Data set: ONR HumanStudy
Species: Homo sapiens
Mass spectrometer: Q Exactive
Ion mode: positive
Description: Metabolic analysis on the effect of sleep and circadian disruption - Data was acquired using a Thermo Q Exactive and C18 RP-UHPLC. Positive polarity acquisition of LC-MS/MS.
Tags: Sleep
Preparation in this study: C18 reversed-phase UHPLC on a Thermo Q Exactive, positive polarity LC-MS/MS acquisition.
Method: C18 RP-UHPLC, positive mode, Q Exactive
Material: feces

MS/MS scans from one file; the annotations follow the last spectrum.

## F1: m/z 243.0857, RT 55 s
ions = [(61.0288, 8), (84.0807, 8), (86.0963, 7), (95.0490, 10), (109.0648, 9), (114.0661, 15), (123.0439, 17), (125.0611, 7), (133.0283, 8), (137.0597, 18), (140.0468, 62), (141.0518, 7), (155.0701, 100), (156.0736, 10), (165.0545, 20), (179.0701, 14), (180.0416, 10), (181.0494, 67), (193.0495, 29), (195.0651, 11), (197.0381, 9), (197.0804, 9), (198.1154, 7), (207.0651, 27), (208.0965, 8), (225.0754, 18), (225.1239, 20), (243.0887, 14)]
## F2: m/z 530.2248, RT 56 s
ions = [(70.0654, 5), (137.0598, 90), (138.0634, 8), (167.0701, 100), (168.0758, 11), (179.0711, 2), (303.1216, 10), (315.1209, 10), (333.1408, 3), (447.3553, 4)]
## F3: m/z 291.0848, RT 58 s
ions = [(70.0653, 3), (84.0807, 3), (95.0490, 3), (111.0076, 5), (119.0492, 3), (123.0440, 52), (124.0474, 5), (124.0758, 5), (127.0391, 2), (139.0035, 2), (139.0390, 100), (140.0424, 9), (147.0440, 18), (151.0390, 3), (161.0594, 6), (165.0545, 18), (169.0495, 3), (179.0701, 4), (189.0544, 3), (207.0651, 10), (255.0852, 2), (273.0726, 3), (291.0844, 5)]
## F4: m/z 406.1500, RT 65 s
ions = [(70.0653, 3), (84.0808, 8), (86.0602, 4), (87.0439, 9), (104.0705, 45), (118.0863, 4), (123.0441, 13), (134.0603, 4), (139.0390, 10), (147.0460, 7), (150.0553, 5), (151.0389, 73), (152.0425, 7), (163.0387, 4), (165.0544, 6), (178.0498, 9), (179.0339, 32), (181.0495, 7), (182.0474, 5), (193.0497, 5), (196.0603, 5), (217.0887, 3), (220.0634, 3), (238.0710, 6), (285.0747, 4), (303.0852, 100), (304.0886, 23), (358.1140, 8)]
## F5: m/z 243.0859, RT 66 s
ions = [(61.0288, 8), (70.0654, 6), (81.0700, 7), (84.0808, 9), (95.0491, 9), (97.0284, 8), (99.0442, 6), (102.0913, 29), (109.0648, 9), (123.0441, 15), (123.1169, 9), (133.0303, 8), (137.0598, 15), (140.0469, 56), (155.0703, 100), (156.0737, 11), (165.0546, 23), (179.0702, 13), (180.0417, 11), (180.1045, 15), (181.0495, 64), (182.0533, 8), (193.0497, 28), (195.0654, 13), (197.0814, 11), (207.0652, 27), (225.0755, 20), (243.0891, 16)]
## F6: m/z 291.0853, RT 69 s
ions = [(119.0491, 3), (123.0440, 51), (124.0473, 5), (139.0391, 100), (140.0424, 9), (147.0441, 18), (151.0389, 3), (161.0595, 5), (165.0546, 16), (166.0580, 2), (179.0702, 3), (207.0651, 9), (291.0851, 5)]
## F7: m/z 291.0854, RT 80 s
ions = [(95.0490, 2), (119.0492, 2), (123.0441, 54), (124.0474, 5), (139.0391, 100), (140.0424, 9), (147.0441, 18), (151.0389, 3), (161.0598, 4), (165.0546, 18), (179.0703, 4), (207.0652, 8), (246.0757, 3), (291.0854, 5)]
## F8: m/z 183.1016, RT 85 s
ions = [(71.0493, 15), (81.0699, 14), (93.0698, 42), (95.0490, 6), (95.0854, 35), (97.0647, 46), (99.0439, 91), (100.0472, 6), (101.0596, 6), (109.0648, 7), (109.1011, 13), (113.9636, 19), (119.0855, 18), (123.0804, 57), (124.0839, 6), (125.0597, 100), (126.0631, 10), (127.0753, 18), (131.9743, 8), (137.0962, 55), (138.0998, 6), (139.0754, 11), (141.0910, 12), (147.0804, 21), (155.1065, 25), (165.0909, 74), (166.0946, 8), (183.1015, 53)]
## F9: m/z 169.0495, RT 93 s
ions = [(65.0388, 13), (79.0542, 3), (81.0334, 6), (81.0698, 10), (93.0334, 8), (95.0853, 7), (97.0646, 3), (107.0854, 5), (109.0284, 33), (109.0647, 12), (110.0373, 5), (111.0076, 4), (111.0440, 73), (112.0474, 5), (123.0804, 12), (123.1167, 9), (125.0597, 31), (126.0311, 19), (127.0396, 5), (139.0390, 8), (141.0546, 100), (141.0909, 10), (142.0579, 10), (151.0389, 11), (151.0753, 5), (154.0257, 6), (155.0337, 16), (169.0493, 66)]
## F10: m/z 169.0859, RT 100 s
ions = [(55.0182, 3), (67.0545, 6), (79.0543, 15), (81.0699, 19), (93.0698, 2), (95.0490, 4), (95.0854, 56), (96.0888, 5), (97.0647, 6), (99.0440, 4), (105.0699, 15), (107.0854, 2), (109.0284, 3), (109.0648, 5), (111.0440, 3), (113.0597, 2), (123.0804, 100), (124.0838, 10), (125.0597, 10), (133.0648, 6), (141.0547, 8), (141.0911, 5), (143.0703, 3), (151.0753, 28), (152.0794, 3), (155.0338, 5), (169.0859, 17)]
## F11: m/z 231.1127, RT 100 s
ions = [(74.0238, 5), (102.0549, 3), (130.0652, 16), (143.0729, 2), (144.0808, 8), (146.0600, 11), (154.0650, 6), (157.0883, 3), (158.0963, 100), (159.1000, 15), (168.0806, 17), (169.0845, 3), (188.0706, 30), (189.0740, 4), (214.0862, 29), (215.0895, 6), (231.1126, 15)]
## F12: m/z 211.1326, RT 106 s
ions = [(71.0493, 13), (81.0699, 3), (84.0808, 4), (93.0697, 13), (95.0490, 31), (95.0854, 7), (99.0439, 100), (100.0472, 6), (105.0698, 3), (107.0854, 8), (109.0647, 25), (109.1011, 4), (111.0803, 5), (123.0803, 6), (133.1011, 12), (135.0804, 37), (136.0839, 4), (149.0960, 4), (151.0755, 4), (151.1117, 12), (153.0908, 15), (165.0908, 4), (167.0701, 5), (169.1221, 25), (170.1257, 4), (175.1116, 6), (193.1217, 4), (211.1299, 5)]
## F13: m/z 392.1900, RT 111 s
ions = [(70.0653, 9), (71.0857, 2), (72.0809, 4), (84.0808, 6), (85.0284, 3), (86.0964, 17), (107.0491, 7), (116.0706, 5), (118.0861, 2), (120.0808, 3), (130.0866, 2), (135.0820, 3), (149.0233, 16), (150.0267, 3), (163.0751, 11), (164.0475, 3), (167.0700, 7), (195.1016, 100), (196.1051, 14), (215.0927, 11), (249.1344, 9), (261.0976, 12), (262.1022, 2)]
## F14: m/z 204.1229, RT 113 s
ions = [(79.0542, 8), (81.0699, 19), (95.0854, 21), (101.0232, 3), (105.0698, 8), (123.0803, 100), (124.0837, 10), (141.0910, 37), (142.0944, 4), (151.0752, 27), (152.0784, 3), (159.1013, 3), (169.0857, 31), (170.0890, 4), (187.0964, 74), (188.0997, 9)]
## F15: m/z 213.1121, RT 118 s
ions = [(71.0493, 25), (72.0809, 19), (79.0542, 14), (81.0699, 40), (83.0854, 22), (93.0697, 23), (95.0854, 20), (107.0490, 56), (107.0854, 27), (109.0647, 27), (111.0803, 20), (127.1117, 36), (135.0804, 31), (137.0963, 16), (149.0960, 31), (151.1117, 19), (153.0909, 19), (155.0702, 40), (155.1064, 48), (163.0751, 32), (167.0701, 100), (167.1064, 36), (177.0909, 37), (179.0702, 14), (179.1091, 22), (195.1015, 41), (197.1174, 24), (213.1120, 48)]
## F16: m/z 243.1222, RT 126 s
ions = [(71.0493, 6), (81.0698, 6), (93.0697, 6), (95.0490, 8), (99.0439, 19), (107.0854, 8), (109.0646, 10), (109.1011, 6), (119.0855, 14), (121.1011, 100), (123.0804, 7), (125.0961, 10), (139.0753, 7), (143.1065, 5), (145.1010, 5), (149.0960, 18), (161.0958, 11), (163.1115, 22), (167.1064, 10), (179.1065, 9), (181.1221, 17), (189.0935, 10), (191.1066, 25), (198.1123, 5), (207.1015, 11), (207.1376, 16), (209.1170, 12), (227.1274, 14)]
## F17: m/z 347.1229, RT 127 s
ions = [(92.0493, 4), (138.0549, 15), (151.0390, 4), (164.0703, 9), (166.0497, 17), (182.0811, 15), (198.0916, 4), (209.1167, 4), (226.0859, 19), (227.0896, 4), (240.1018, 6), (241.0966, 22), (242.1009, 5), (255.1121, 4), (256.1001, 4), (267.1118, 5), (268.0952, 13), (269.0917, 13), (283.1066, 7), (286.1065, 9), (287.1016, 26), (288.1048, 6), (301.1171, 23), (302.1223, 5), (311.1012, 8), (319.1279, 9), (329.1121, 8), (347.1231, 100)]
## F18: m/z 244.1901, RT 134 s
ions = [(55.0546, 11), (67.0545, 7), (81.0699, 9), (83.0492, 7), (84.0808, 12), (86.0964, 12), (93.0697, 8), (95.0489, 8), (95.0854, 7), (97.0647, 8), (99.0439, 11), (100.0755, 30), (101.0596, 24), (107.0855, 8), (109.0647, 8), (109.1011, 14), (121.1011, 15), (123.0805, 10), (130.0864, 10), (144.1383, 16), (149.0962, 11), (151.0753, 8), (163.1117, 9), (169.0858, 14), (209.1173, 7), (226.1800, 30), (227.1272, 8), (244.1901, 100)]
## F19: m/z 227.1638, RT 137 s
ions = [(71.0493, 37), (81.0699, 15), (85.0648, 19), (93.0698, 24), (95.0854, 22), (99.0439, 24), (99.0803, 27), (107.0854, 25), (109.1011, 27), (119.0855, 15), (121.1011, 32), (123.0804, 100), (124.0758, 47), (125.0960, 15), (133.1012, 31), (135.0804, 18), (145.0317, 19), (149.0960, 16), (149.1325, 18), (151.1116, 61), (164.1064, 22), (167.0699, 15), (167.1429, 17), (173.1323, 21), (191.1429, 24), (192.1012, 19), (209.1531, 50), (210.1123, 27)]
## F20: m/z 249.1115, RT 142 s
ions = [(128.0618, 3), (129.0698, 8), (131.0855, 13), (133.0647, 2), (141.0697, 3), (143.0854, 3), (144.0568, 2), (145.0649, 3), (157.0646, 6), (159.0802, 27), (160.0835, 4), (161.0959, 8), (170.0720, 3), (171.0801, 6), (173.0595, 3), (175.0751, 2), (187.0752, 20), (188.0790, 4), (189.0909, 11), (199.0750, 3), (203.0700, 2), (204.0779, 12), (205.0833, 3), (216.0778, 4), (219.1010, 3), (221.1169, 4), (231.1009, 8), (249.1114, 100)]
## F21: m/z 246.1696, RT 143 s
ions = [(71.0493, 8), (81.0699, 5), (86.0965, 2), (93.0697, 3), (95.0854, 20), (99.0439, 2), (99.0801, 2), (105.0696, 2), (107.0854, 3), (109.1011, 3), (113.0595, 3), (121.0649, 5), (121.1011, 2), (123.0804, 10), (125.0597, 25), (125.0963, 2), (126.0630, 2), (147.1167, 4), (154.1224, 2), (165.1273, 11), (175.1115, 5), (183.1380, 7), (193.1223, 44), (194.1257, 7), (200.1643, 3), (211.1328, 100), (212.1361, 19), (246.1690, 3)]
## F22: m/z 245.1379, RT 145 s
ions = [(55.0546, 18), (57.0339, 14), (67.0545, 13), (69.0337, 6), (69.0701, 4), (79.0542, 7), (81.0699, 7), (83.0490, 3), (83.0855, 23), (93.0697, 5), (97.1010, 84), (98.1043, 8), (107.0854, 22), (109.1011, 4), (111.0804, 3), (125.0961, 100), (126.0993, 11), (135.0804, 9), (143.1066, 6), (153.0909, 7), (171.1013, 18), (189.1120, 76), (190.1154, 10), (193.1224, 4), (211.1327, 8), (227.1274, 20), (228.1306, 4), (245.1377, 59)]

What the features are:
F1 (243.0857): Ion C11H15O6+, likely [M+H]+ of C11H14O6; structure open.
Possible structures for C11H14O6 [M+H]+ (probability): 2,3-dihydroxy-1-(4-hydroxy-3,5-dimethoxyphenyl)propan-1-one, COc1cc(C(=O)C(O)CO)cc(OC)c1O (0.48); methyl 2-hydroxy-2-(4-hydroxy-3,5-dimethoxyphenyl)acetate, COC(=O)C(O)c1cc(OC)c(O)c(OC)c1 (0.04); other (0.48)
Fragment ions: 243.0887 = C11H15O6+ (precursor); 225.0754 = C11H13O5+; 207.0651 = C11H11O4+; 197.0804 = C10H13O4+; 195.0651 = C10H11O4+; 193.0495 = C10H9O4+; 181.0494 = C9H9O4+; 180.0416 = C9H8O4+•; 179.0701 = C10H11O3+; 165.0545 = C9H9O3+; 155.0701 = C8H11O3+; 140.0468 = C7H8O3+•; 137.0597 = C8H9O2+; 133.0283 = C8H5O2+; 123.0439 = C7H7O2+; 109.0648 = C7H9O+; 95.0490 = C6H7O+; 61.0288 = C2H5O2+
F2 (530.2248): Ion C24H36NO12+, likely [M+NH4]+ of C24H32O12; structure open.
Fragment ions: 303.1216 = C17H19O5+; 167.0701 = C9H11O3+; 137.0598 = C8H9O2+
F3 (291.0848): epicatechin, C15H14O6, [M+H]+, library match (level 2). SMILES Oc1cc(O)c2c(c1)OC(c1ccc(O)c(O)c1)C(O)C2 Could also be 3`,4,4`,5,7-Pentahydroxyflavan (Oc1cc(O)c2c(c1)OC(c1ccc(O)c(O)c1)CC2O).
Fragment ions: 291.0844 = C15H15O6+ (precursor); 207.0651 = C11H11O4+; 189.0544 = C11H9O3+; 179.0701 = C10H11O3+; 169.0495 = C8H9O4+; 165.0545 = C9H9O3+; 161.0594 = C10H9O2+; 151.0390 = C8H7O3+; 147.0440 = C9H7O2+; 139.0390 = C7H7O3+; 127.0391 = C6H7O3+; 123.0440 = C7H7O2+; 119.0492 = C8H7O+; 95.0490 = C6H7O+
F4 (406.1500): Ion C20H24NO8+, likely [M+H]+ of C20H23NO8; structure open. (p = 0.92).
Possible structures for C20H23NO8 [M+H]+ (probability): O=C(O)CCCNCc1c(O)cc(O)c2c1OC(c1ccc(O)c(O)c1)C(O)C2 (in silico) (0.20); other (0.80)
Fragment ions: 303.0852 = C16H15O6+; 285.0747 = C16H13O5+; 238.0710 = C11H12NO5+; 196.0603 = C9H10NO4+; 193.0497 = C10H9O4+; 181.0495 = C9H9O4+; 179.0339 = C9H7O4+; 178.0498 = C9H8NO3+; 165.0544 = C9H9O3+; 163.0387 = C9H7O3+; 151.0389 = C8H7O3+; 150.0553 = C8H8NO2+; 139.0390 = C7H7O3+; 123.0441 = C7H7O2+; 104.0705 = C4H10NO2+; 87.0439 = C4H7O2+; 84.0808 = C5H10N+
F5 (243.0859): Ion C11H15O6+, likely [M+H]+ of C11H14O6; structure open.
Possible structures for C11H14O6 [M+H]+ (probability): 2,3-dihydroxy-1-(4-hydroxy-3,5-dimethoxyphenyl)propan-1-one, COc1cc(C(=O)C(O)CO)cc(OC)c1O (0.48); methyl 2-hydroxy-2-(4-hydroxy-3,5-dimethoxyphenyl)acetate, COC(=O)C(O)c1cc(OC)c(O)c(OC)c1 (0.04); other (0.48)
Fragment ions: 243.0891 = C11H15O6+ (precursor); 225.0755 = C11H13O5+; 207.0652 = C11H11O4+; 197.0814 = C10H13O4+; 195.0654 = C10H11O4+; 193.0497 = C10H9O4+; 181.0495 = C9H9O4+; 180.0417 = C9H8O4+•; 179.0702 = C10H11O3+; 165.0546 = C9H9O3+; 155.0703 = C8H11O3+; 140.0469 = C7H8O3+•; 137.0598 = C8H9O2+; 123.0441 = C7H7O2+; 109.0648 = C7H9O+; 99.0442 = C5H7O2+; 97.0284 = C5H5O2+; 95.0491 = C6H7O+; 81.0700 = C6H9+; 61.0288 = C2H5O2+
F6 (291.0853): Neutral formula C15H14O6 ([M+H]+); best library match epicatechin, SMILES Oc1cc(O)c2c(c1)OC(c1ccc(O)c(O)c1)C(O)C2. The spectrum does not separate it from 3`,4,4`,5,7-Pentahydroxyflavan (Oc1cc(O)c2c(c1)OC(c1ccc(O)c(O)c1)CC2O).
Fragment ions: 291.0851 = C15H15O6+ (precursor); 207.0651 = C11H11O4+; 179.0702 = C10H11O3+; 165.0546 = C9H9O3+; 161.0595 = C10H9O2+; 151.0389 = C8H7O3+; 147.0441 = C9H7O2+; 139.0391 = C7H7O3+; 123.0440 = C7H7O2+; 119.0491 = C8H7O+
F7 (291.0854): [M+H]+, C15H14O6, Oc1cc(O)c2c(c1)OC(c1ccc(O)c(O)c1)C(O)C2, epicatechin [level 2] Ambiguous: 3`,4,4`,5,7-Pentahydroxyflavan (Oc1cc(O)c2c(c1)OC(c1ccc(O)c(O)c1)CC2O) fits too.
Fragment ions: 291.0854 = C15H15O6+ (precursor); 207.0652 = C11H11O4+; 179.0703 = C10H11O3+; 165.0546 = C9H9O3+; 161.0598 = C10H9O2+; 151.0389 = C8H7O3+; 147.0441 = C9H7O2+; 139.0391 = C7H7O3+; 123.0441 = C7H7O2+; 119.0492 = C8H7O+; 95.0490 = C6H7O+
F8 (183.1016): Composition C10H15O3+; not identified further.
Fragment ions: 183.1015 = C10H15O3+ (precursor); 165.0909 = C10H13O2+; 155.1065 = C9H15O2+; 147.0804 = C10H11O+; 141.0910 = C8H13O2+; 139.0754 = C8H11O2+; 137.0962 = C9H13O+; 127.0753 = C7H11O2+; 125.0597 = C7H9O2+; 119.0855 = C9H11+; 109.1011 = C8H13+; 109.0648 = C7H9O+; 101.0596 = C5H9O2+; 99.0439 = C5H7O2+; 97.0647 = C6H9O+; 95.0854 = C7H11+; 95.0490 = C6H7O+; 93.0698 = C7H9+; 81.0699 = C6H9+; 71.0493 = C4H7O+
F9 (169.0495): Composition C8H9O4+; not identified further.
Fragment ions: 169.0493 = C8H9O4+ (precursor); 155.0337 = C7H7O4+; 151.0389 = C8H7O3+; 141.0546 = C7H9O3+; 139.0390 = C7H7O3+; 127.0396 = C6H7O3+; 126.0311 = C6H6O3+•; 125.0597 = C7H9O2+; 111.0440 = C6H7O2+; 111.0076 = C5H3O3+; 109.0284 = C6H5O2+; 93.0334 = C6H5O+; 81.0698 = C6H9+; 81.0334 = C5H5O+; 65.0388 = C5H5+
F10 (169.0859): Composition C9H13O3+; not identified further. (p = 1.00).
Fragment ions: 169.0859 = C9H13O3+ (precursor); 151.0753 = C9H11O2+; 141.0911 = C8H13O2+; 141.0547 = C7H9O3+; 133.0648 = C9H9O+; 125.0597 = C7H9O2+; 109.0648 = C7H9O+; 105.0699 = C8H9+; 97.0647 = C6H9O+; 95.0854 = C7H11+; 95.0490 = C6H7O+; 81.0699 = C6H9+; 79.0543 = C6H7+; 67.0545 = C5H7+
F11 (231.1127): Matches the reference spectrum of Tetrahydroharman-3-carboxylic acid. Formula C13H14N2O2, ion [M+H]+, structure CC1NC(C(=O)O)Cc2c1[nH]c1ccccc21.
Fragment ions: 231.1126 = C13H15N2O2+ (precursor); 214.0862 = C13H12NO2+; 188.0706 = C11H10NO2+; 168.0806 = C12H10N+; 158.0963 = C11H12N+; 154.0650 = C11H8N+; 146.0600 = C9H8NO+; 144.0808 = C10H10N+; 130.0652 = C9H8N+ indolylmethyl (quinolinium); 102.0549 = C4H8NO2+; 74.0238 = C2H4NO2+
F12 (211.1326): Composition C12H19O3+; not identified further. (p = 1.00).
Fragment ions: 175.1116 = C12H15O+; 169.1221 = C10H17O2+; 167.0701 = C9H11O3+; 153.0908 = C9H13O2+; 151.1117 = C10H15O+; 135.0804 = C9H11O+; 133.1011 = C10H13+; 111.0803 = C7H11O+; 109.0647 = C7H9O+; 107.0854 = C8H11+; 99.0439 = C5H7O2+; 95.0854 = C7H11+; 95.0490 = C6H7O+; 93.0697 = C7H9+; 71.0493 = C4H7O+
F13 (392.1900): Ion C17H30NO9+, likely [M+NH4]+ of C17H26O9; structure open.
Possible structures for C17H26O9 [M+NH4]+ (probability): CCC(O)c1cc(OC)c(OC2OC(CO)C(O)C(O)C2O)c(OC)c1 (0.26); other (0.74)
Fragment ions: 261.0976 = C11H17O7+; 249.1344 = C11H21O6+; 215.0927 = C10H15O5+; 195.1016 = C11H15O3+; 167.0700 = C9H11O3+; 163.0751 = C10H11O2+; 149.0233 = C8H5O3+; 107.0491 = C7H7O+
F14 (204.1229): Composition C9H18NO4+; not identified further. (p = 1.00).
Fragment ions: 187.0964 = C9H15O4+; 169.0857 = C9H13O3+; 151.0752 = C9H11O2+; 141.0910 = C8H13O2+; 105.0698 = C8H9+; 95.0854 = C7H11+; 81.0699 = C6H9+; 79.0542 = C6H7+
F15 (213.1121): The ion is best explained as C11H17O4+.
Fragment ions: 213.1120 = C11H17O4+ (precursor); 195.1015 = C11H15O3+; 179.0702 = C10H11O3+; 177.0909 = C11H13O2+; 167.1064 = C10H15O2+; 167.0701 = C9H11O3+; 163.0751 = C10H11O2+; 155.1064 = C9H15O2+; 155.0702 = C8H11O3+; 153.0909 = C9H13O2+; 151.1117 = C10H15O+; 149.0960 = C10H13O+; 137.0963 = C9H13O+; 135.0804 = C9H11O+; 127.1117 = C8H15O+; 111.0803 = C7H11O+; 109.0647 = C7H9O+; 107.0854 = C8H11+; 107.0490 = C7H7O+; 95.0854 = C7H11+; 93.0697 = C7H9+; 83.0854 = C6H11+; 81.0699 = C6H9+; 79.0542 = C6H7+; 71.0493 = C4H7O+
F16 (243.1222): Composition C12H19O5+; not identified further.
Fragment ions: 207.1015 = C12H15O3+; 181.1221 = C11H17O2+; 179.1065 = C11H15O2+; 167.1064 = C10H15O2+; 163.1115 = C11H15O+; 161.0958 = C11H13O+; 149.0960 = C10H13O+; 145.1010 = C11H13+; 143.1065 = C8H15O2+; 139.0753 = C8H11O2+; 121.1011 = C9H13+; 119.0855 = C9H11+; 109.1011 = C8H13+; 109.0646 = C7H9O+; 107.0854 = C8H11+; 99.0439 = C5H7O2+; 95.0490 = C6H7O+; 93.0697 = C7H9+; 81.0698 = C6H9+; 71.0493 = C4H7O+
F17 (347.1229): Ion C17H19N2O6+, likely [M+H]+ of C17H18N2O6; structure open.
Fragment ions: 347.1231 = C17H19N2O6+ (precursor); 329.1121 = C17H17N2O5+; 319.1279 = C16H19N2O5+; 311.1012 = C17H15N2O4+; 301.1171 = C16H17N2O4+; 287.1016 = C15H15N2O4+; 286.1065 = C16H16NO4+; 283.1066 = C16H15N2O3+; 269.0917 = C15H13N2O3+; 268.0952 = C16H14NO3+; 267.1118 = C16H15N2O2+; 255.1121 = C15H15N2O2+; 241.0966 = C14H13N2O2+; 240.1018 = C15H14NO2+; 226.0859 = C14H12NO2+; 198.0916 = C13H12NO+; 182.0811 = C9H12NO3+; 166.0497 = C8H8NO3+; 164.0703 = C9H10NO2+; 151.0390 = C8H7O3+; 138.0549 = C7H8NO2+; 92.0493 = C6H6N+
F18 (244.1901): Ion C13H26NO3+, likely [M+H]+ of C13H25NO3; structure open.
Fragment ions: 244.1901 = C13H26NO3+ (precursor); 226.1800 = C13H24NO2+; 163.1117 = C11H15O+; 149.0962 = C10H13O+; 144.1383 = C8H18NO+; 130.0864 = C6H12NO2+; 121.1011 = C9H13+; 109.1011 = C8H13+; 109.0647 = C7H9O+; 107.0855 = C8H11+; 101.0596 = C5H9O2+; 100.0755 = C5H10NO+; 99.0439 = C5H7O2+; 97.0647 = C6H9O+; 95.0854 = C7H11+; 95.0489 = C6H7O+; 93.0697 = C7H9+; 86.0964 = C5H12N+; 84.0808 = C5H10N+; 83.0492 = C5H7O+; 81.0699 = C6H9+; 67.0545 = C5H7+; 55.0546 = C4H7+
F19 (227.1638): Composition C13H23O3+; not identified further.
Fragment ions: 209.1531 = C13H21O2+; 191.1429 = C13H19O+; 173.1323 = C13H17+; 167.1429 = C11H19O+; 151.1116 = C10H15O+; 149.1325 = C11H17+; 149.0960 = C10H13O+; 133.1012 = C10H13+; 121.1011 = C9H13+; 119.0855 = C9H11+; 109.1011 = C8H13+; 107.0854 = C8H11+; 99.0803 = C6H11O+; 99.0439 = C5H7O2+; 95.0854 = C7H11+; 93.0698 = C7H9+; 85.0648 = C5H9O+; 81.0699 = C6H9+; 71.0493 = C4H7O+
F20 (249.1115): Composition C14H17O4+; not identified further. (p = 1.00).
Fragment ions: 249.1114 = C14H17O4+ (precursor); 231.1009 = C14H15O3+; 221.1169 = C13H17O3+; 219.1010 = C13H15O3+; 216.0778 = C13H12O3+•; 204.0779 = C12H12O3+•; 203.0700 = C12H11O3+; 199.0750 = C13H11O2+; 189.0909 = C12H13O2+; 187.0752 = C12H11O2+; 175.0751 = C11H11O2+; 173.0595 = C11H9O2+; 171.0801 = C12H11O+; 170.0720 = C12H10O+•; 161.0959 = C11H13O+; 159.0802 = C11H11O+; 157.0646 = C11H9O+; 145.0649 = C10H9O+; 143.0854 = C11H11+; 141.0697 = C11H9+; 133.0647 = C9H9O+; 131.0855 = C10H11+; 129.0698 = C10H9+
F21 (246.1696): Ion C12H24NO4+, likely [M+NH4]+ of C12H20O4; structure open. (p = 0.94).
Fragment ions: 246.1690 = C12H24NO4+ (precursor); 211.1328 = C12H19O3+; 193.1223 = C12H17O2+; 183.1380 = C11H19O2+; 175.1115 = C12H15O+; 165.1273 = C11H17O+; 125.0597 = C7H9O2+; 121.0649 = C8H9O+; 95.0854 = C7H11+; 81.0699 = C6H9+; 71.0493 = C4H7O+
F22 (245.1379): Composition C12H21O5+; not identified further. (p = 1.00).
Fragment ions: 245.1377 = C12H21O5+ (precursor); 227.1274 = C12H19O4+; 189.1120 = C9H17O4+; 171.1013 = C9H15O3+; 153.0909 = C9H13O2+; 143.1066 = C8H15O2+; 135.0804 = C9H11O+; 109.1011 = C8H13+; 107.0854 = C8H11+; 97.1010 = C7H13+; 93.0697 = C7H9+; 83.0855 = C6H11+; 81.0699 = C6H9+; 79.0542 = C6H7+; 69.0337 = C4H5O+; 67.0545 = C5H7+; 57.0339 = C3H5O+; 55.0546 = C4H7+
